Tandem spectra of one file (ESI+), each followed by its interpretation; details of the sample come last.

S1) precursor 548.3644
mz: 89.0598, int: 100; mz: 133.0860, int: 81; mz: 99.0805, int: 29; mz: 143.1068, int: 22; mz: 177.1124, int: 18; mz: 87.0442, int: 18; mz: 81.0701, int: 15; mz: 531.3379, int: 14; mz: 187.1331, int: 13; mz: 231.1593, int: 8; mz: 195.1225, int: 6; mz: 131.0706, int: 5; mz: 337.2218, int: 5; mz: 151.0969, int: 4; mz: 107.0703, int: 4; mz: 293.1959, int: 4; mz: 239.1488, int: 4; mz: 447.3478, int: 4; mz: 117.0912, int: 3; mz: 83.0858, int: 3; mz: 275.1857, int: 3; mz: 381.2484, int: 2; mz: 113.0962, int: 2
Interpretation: Assigned ions: 133.0860 C6H13O3+, 99.0805 C6H11O+, 89.0598 C4H9O2+. Likely formula C24H50O12 ([M+NH4]+, ion C24H54NO12+). Likely class: Organooxygen compounds. Confidence 0.99. Retention time: 5.3 min.

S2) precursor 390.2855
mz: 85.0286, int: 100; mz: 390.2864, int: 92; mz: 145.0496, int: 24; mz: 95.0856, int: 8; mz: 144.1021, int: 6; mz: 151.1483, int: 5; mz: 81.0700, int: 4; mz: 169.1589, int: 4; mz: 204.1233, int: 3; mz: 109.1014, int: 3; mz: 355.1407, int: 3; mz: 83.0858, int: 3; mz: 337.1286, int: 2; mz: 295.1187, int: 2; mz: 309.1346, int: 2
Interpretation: CAR 13:0;O2, C20H39NO6, [M+H]+; acylcarnitine by its class-specific fragments. Retention time: 5.3 min.

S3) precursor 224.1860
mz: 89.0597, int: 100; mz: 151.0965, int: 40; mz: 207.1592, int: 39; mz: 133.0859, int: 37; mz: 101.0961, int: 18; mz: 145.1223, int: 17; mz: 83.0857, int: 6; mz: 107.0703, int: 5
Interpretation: [M+NH4]+ of C10H22O4: Triethylene glycol monobutyl ether, CCCCOCCOCCOCCO. Likely class: Organooxygen compounds. Confidence 0.96. Retention time: 5.3 min.
Possible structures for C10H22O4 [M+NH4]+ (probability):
Triethylene glycol monobutyl ether, CCCCOCCOCCOCCO (96%)
other (4%)

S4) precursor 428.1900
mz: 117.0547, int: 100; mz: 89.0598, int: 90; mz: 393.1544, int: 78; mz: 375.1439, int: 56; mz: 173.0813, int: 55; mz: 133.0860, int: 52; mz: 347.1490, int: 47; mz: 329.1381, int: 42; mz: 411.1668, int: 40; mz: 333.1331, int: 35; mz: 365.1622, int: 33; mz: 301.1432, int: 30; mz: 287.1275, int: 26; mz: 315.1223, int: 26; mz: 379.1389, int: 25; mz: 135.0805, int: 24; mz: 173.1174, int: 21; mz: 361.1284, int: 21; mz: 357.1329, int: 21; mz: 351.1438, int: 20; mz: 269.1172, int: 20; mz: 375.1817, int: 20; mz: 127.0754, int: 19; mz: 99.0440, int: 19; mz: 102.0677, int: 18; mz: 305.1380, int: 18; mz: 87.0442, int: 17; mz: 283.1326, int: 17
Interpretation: Fragment formulas: 393.1544 C20H25O8+, 375.1439 C20H23O7+, 117.0547 C5H9O3+, 89.0598 C4H9O2+. Likely formula C20H26O9 ([M+NH4]+, ion C20H30NO9+). Confidence 0.96. Retention time: 5.3 min.

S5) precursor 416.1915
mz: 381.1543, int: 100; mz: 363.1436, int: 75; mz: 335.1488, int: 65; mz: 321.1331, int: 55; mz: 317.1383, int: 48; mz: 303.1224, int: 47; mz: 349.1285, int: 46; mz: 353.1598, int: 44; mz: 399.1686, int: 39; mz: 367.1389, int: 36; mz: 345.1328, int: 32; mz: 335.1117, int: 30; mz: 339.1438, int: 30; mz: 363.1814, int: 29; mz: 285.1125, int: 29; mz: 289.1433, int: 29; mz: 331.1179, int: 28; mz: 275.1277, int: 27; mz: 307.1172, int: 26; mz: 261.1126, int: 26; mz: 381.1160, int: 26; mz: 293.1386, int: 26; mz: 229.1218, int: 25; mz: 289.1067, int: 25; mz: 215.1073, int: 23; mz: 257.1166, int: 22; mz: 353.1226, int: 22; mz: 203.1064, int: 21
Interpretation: Likely formula C19H26O9 ([M+NH4]+, ion C19H30NO9+). Confidence 0.96. Retention time: 5.3 min.

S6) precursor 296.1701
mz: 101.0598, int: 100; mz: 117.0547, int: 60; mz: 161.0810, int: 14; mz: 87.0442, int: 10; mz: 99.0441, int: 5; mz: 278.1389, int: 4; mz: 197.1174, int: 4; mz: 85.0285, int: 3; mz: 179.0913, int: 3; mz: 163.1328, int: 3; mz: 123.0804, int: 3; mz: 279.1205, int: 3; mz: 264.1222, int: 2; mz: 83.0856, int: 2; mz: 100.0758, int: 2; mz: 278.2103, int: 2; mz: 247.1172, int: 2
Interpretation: Fragments: 117.0547 C5H9O3+, 101.0598 C5H9O2+. Likely formula C12H22O7 ([M+NH4]+, ion C12H26NO7+). Confidence 0.91. Retention time: 5.3 min.

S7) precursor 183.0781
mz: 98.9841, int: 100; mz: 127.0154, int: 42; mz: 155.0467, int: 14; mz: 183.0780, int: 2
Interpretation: [M+H]+ of C6H15O4P: Triethyl phosphate, CCOP(=O)(OCC)OCC. Likely class: Organic phosphoric acids and derivatives. Confidence 0.98. Retention time: 5.4 min.
Possible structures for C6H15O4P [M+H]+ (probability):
Triethyl phosphate, CCOP(=O)(OCC)OCC (98%)
other (2%)

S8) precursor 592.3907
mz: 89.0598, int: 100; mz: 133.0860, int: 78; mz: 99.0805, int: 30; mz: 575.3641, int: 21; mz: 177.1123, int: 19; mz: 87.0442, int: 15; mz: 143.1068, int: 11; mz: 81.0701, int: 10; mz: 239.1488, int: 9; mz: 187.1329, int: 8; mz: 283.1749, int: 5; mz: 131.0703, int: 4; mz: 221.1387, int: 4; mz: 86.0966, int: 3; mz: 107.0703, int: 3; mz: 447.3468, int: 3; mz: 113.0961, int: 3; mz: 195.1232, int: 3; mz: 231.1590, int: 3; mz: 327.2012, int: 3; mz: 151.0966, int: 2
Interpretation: Fragment formulas: 133.0860 C6H13O3+, 99.0805 C6H11O+, 89.0598 C4H9O2+. Likely formula C26H54O13 ([M+NH4]+, ion C26H58NO13+). Likely class: Organooxygen compounds. Confidence 0.99. Retention time: 5.4 min.

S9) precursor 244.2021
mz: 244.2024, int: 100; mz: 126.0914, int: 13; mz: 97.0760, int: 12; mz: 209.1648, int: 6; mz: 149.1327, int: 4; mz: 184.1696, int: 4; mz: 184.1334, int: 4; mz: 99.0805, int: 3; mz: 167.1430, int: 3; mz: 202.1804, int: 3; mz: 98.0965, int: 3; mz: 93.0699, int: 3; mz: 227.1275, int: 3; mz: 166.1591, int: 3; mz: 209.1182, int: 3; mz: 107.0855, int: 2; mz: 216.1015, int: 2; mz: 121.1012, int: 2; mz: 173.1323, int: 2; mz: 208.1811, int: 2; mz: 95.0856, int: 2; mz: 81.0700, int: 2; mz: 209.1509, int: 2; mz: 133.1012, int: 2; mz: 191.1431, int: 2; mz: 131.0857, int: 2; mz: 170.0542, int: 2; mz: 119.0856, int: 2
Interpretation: Fragments: 209.1648 C12H21N2O+, 126.0914 C7H12NO+, 97.0760 C5H9N2+. Likely formula C12H25N3O2 ([M+H]+, ion C12H26N3O2+). Confidence 0.82. Retention time: 5.4 min.
Possible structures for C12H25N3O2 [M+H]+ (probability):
11-(diaminomethylideneamino)undecanoic acid, NC(N)=NCCCCCCCCCCC(=O)O (11%)
other (89%)

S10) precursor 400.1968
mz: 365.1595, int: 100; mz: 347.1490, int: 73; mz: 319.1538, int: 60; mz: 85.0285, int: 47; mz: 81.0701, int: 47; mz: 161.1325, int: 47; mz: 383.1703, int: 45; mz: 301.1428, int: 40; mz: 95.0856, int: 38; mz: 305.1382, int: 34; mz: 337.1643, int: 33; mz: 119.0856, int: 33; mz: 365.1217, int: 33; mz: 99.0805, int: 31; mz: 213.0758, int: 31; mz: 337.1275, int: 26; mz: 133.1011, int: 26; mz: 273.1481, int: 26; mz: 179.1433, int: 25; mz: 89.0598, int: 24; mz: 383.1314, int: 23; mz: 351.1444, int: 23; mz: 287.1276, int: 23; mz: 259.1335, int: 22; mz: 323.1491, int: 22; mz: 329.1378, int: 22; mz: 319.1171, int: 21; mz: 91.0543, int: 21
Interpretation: Fragment formulas: 365.1595 C19H25O7+, 347.1490 C19H23O6+. Likely formula C19H26O8 ([M+NH4]+, ion C19H30NO8+). Confidence 0.97. Retention time: 5.4 min.

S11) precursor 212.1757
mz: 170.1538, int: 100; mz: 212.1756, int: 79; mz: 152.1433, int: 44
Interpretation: Fragments: 170.1538 C10H20NO+, 152.1433 C10H18N+. Likely formula C11H21N3O ([M+H]+, ion C11H22N3O+). Confidence 0.82. Retention time: 5.5 min.

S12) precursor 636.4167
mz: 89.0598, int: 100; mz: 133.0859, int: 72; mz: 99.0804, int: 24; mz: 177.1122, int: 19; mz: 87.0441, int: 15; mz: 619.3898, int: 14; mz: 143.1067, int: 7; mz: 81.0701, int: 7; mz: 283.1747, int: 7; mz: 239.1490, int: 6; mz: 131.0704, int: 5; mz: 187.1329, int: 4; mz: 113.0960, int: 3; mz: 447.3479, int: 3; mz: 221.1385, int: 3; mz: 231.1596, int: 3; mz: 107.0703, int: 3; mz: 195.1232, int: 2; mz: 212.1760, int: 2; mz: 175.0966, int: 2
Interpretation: Assigned ions: 133.0859 C6H13O3+, 89.0598 C4H9O2+. Likely formula C28H58O14 ([M+NH4]+, ion C28H62NO14+). Confidence 0.99. Retention time: 5.5 min.

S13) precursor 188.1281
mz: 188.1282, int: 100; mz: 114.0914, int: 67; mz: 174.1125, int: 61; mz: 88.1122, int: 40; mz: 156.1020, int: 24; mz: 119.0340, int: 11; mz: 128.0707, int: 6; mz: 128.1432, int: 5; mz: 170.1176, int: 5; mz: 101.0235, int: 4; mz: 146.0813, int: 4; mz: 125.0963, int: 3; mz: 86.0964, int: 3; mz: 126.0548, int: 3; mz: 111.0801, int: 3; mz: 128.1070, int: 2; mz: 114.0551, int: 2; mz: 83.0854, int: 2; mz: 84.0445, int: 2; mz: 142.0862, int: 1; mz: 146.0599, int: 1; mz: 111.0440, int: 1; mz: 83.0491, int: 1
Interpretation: Likely formula C9H17NO3 ([M+H]+, ion C9H18NO3+). Confidence 0.92. Retention time: 5.5 min.
Possible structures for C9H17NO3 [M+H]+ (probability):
methyl 3-(3-methylbutylamino)-3-oxopropanoate, COC(=O)CC(=O)NCCC(C)C (11%)
other (89%)

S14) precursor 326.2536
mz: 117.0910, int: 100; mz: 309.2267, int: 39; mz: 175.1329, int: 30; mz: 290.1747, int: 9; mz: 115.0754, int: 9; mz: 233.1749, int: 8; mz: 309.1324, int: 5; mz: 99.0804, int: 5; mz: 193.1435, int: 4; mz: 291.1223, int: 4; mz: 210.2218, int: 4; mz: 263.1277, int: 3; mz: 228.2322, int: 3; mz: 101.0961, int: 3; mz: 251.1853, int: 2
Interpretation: Likely formula C15H32O6 ([M+NH4]+, ion C15H36NO6+). Likely class: Organooxygen compounds. Confidence 0.99. Retention time: 5.5 min.

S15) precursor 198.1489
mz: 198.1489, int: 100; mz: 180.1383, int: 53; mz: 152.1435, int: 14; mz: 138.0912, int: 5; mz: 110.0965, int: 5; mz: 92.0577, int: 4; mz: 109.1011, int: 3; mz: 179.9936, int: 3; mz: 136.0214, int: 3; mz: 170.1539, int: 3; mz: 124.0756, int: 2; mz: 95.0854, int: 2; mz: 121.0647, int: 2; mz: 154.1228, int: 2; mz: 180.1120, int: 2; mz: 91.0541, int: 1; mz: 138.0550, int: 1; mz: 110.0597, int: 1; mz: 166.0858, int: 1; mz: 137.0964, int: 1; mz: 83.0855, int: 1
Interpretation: The ion is C11H20NO2+. Confidence 1.00. Retention time: 5.5 min.

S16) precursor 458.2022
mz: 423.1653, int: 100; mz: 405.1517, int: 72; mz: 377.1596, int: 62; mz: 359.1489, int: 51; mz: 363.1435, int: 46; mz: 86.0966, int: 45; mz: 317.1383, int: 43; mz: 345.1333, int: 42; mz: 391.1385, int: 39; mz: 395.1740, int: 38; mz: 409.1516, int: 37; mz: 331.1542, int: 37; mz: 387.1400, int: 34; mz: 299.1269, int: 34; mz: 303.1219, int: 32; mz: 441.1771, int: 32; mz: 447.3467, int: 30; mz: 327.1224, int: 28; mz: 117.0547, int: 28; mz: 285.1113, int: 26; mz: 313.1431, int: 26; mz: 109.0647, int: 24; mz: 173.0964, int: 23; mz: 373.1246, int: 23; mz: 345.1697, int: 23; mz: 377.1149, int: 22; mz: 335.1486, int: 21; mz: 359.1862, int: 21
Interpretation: The ion is C21H32NO10+. Confidence 1.00. Retention time: 5.5 min.

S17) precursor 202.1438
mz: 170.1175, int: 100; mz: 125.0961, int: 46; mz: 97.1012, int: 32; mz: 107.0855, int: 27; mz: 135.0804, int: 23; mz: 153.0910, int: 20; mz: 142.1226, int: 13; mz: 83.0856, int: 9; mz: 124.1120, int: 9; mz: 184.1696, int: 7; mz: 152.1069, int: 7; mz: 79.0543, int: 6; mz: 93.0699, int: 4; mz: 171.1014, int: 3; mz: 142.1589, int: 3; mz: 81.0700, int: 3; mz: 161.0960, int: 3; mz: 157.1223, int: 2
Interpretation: Main product ions: 170.1175 C9H16NO2+, 125.0961 C8H13O+, 107.0855 C8H11+, 97.1012 C7H13+. The ion is C10H20NO3+. Likely class: Fatty Acyls. Confidence 1.00. Retention time: 5.6 min.

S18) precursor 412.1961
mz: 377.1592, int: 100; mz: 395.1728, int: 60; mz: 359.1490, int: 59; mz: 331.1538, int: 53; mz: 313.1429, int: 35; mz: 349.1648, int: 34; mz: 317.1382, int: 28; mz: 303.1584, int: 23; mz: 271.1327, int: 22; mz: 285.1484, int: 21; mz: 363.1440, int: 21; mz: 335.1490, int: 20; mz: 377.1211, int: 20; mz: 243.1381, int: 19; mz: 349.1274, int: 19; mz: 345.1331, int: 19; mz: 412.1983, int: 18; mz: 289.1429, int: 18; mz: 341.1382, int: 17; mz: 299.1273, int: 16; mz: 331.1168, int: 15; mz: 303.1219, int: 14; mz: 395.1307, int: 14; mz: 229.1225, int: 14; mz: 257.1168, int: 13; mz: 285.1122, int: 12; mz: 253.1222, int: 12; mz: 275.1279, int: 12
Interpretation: Likely formula C20H26O8 ([M+NH4]+, ion C20H30NO8+). Confidence 0.95. Retention time: 5.7 min.

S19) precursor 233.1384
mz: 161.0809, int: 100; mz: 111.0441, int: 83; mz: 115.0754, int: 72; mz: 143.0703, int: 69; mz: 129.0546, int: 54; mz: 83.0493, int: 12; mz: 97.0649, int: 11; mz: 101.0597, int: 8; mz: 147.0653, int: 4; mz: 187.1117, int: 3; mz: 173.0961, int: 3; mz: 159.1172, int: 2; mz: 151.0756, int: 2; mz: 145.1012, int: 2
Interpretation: Assigned ions: 161.0809 C7H13O4+, 143.0703 C7H11O3+, 115.0754 C6H11O2+, 111.0441 C6H7O2+. Likely formula C11H20O5 ([M+H]+, ion C11H21O5+). Confidence 1.00. Retention time: 5.7 min.
Possible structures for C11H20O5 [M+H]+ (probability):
6-O-(4-hydroxybutyl) 1-O-methyl hexanedioate, COC(=O)CCCCC(=O)OCCCCO (24%)
7-(4-hydroxybutoxy)-7-oxoheptanoic acid, O=C(O)CCCCCC(=O)OCCCCO (16%)
neopentyl glycol adipate, CC(C)(CO)COC(=O)CCCCC(=O)O (3%)
other (57%)

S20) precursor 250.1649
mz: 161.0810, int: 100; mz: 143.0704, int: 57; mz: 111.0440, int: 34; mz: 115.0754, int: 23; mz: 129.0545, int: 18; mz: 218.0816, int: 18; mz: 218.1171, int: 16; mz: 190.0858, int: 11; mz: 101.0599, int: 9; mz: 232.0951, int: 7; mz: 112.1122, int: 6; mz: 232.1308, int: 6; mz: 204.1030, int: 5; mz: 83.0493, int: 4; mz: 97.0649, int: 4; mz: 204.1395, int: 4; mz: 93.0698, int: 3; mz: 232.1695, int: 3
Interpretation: Likely formula C11H20O5 ([M+NH4]+, ion C11H24NO5+). Confidence 0.96. Retention time: 5.7 min.
Possible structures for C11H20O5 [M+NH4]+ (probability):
7-(4-hydroxybutoxy)-7-oxoheptanoic acid, O=C(O)CCCCCC(=O)OCCCCO (11%)
6-O-(4-hydroxybutyl) 1-O-methyl hexanedioate, COC(=O)CCCCC(=O)OCCCCO (8%)
other (81%)

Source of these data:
Source given for the study: environmental samples
Mass spectrometer: Q Exactive
Extract: solid-phase extraction (PPL)
Setting: coral reef, Moorea
Material: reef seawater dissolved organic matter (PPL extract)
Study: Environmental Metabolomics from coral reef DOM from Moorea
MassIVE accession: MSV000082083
